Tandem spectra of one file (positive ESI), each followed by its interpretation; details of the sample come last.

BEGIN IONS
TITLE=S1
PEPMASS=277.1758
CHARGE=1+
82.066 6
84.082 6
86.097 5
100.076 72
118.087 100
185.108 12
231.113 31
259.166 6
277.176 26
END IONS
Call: C12H25N2O5+; most likely C12H24N2O5 as [M+H]+. No structure assigned. Class: Carboxylic acids and derivatives. Retention time: 0.7 min.
Peak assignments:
  82.066 = C5H8N+
  84.082 = C5H10N+
  86.097 = C5H12N+
  100.076 = C5H10NO+
  118.087 = C5H12NO2+
  259.166 = C12H23N2O4+ loss of H2O
  277.176 = C12H25N2O5+ precursor

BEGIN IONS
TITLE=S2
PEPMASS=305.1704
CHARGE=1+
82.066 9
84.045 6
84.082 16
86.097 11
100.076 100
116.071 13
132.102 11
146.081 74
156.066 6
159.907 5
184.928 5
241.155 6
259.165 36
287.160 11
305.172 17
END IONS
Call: C13H25N2O6+; most likely C13H24N2O6 as [M+H]+. No structure assigned. Class: Carboxylic acids and derivatives. Retention time: 0.9 min.
Ranked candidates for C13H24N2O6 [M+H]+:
  0.05 CCC(C)C(NC(=O)C(NC(C)C(=O)O)C(C)O)C(=O)O (in silico)
  0.05 CCC(C)C(NC(=O)C(C)NC(C(=O)O)C(C)O)C(=O)O (in silico)
  0.90 other
Peak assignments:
  82.066 = C5H8N+
  84.045 = C4H6NO+
  84.082 = C5H10N+
  86.097 = C5H12N+
  100.076 = C5H10NO+
  116.071 = C5H10NO2+
  132.102 = C6H14NO2+
  146.081 = C6H12NO3+
  156.066 = C7H10NO3+
  241.155 = C12H21N2O3+ loss of CH2O2 + H2O
  259.165 = C12H23N2O4+ loss of CH2O2
  287.160 = C13H23N2O5+ loss of H2O
  305.172 = C13H25N2O6+ precursor

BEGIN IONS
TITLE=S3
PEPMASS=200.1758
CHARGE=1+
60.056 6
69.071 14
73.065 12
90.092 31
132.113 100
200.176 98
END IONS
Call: C10H22N3O+; most likely C10H21N3O as [M+H]+. No structure assigned. Class: Organonitrogen compounds. Retention time: 1.9 min.
Ranked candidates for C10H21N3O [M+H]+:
  0.13 CC(C)=CCNC(=N)NCCCCO (in silico)
  0.03 CC(C)=CCN(CCCCO)C(=N)N (in silico)
  0.84 other
Peak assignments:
  69.071 = C5H9+
  73.065 = C4H9O+
  90.092 = C4H12NO+
  132.113 = C5H14N3O+ loss of C5H8
  200.176 = C10H22N3O+ precursor

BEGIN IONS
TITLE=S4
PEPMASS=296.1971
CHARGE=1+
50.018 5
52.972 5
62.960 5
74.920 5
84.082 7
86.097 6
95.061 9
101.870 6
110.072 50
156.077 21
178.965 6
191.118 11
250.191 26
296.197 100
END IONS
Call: C15H26N3O3+; most likely C15H25N3O3 as [M+H]+. No structure assigned. Retention time: 1.4 min.
Ranked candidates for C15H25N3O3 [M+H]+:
  0.04 His-C9:0, CCCCCCCCC(=O)NC(Cc1ncc[nH]1)C(=O)O
  0.03 CCCC(C)CCCC(=O)NC(Cc1cnc[nH]1)C(=O)O (in silico)
  0.03 CCCCCCCC(=O)NC(Cc1cnc[nH]1)C(=O)OC
  0.90 other
Peak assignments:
  84.082 = C5H10N+
  86.097 = C5H12N+
  95.061 = C5H7N2+
  110.072 = C5H8N3+
  156.077 = C6H10N3O2+
  191.118 = C11H15N2O+
  250.191 = C14H24N3O+ loss of CH2O2
  296.197 = C15H26N3O3+ precursor

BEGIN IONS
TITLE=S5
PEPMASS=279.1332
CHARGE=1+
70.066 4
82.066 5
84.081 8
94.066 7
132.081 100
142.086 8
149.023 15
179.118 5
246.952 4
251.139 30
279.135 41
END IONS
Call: Ion formula C14H19N2O4+; adduct and structure open. Retention time: 1.5 min.
Peak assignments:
  70.066 = C4H8N+
  84.081 = C5H10N+
  94.066 = C6H8N+
  132.081 = C9H10N+
  142.086 = C7H12NO2+
  149.023 = C8H5O3+
  179.118 = C10H15N2O+
  251.139 = C13H19N2O3+ loss of CO
  279.135 = C14H19N2O4+ precursor

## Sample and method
Species: Homo sapiens
Acquired on: Q Exactive
Sample: method: C18 reverse phase, ESI positive, Q Exactive; treatment: anti-inflammatory diet; clinical group: rheumatoid arthritis; time: visit T3; material: feces; extract: methanol-water (1:1)
Data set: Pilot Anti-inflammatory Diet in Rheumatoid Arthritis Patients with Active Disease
Tags: rheumatoid arthritis, diet
